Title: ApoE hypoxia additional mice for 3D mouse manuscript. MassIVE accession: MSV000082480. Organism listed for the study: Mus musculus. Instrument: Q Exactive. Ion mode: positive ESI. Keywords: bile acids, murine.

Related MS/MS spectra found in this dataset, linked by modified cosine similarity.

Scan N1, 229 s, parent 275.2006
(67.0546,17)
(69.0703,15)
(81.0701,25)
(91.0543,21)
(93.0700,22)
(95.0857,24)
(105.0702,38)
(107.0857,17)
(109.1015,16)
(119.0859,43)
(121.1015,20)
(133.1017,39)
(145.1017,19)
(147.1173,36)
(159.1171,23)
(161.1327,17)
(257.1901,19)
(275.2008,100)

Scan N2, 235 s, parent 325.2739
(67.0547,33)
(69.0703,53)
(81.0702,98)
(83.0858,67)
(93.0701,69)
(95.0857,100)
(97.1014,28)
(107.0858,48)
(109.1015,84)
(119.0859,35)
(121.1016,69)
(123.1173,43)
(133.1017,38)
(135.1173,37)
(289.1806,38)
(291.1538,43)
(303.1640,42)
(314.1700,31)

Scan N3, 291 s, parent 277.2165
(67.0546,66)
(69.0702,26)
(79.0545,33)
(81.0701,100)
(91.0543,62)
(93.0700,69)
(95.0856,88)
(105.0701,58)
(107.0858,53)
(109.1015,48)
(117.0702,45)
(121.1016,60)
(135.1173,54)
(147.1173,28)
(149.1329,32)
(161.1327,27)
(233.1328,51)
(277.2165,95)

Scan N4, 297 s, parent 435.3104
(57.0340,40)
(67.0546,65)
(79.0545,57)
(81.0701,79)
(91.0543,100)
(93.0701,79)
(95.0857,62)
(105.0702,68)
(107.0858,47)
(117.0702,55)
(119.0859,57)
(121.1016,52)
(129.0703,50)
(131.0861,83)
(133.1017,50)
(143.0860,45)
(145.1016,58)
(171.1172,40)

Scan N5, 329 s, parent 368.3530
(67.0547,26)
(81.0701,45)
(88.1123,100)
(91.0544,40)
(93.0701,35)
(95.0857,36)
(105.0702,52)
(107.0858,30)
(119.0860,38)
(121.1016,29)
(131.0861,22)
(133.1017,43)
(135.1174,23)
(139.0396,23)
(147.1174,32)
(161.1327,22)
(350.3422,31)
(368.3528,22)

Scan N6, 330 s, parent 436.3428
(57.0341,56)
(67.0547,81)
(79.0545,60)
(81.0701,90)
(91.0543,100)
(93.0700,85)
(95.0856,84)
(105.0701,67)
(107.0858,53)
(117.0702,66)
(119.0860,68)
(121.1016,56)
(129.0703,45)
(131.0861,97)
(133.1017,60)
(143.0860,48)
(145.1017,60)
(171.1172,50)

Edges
N3 vs N1: delta m/z 2.0159, +H2
N2 vs N3: delta m/z 48.0574, +C2H8O
N5 vs N3: delta m/z 91.1365, +C5H17N
N6 vs N1: delta m/z 161.1422, +C8H19NO2
N4 vs N1: delta m/z 160.1098, +C8H16O3

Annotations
N3: C18H28O2, seen as [M+H]+: FA 18:4.
N1: The ion is C18H27O2+. Class: Fatty Acyls.
N2: Precursor ion composition C20H37O3+; no structure assigned.
N5: Ion formula probably C23H46NO2+.
N6: The ion is C26H46NO4+.
N4: Ion formula probably C26H43O5+.
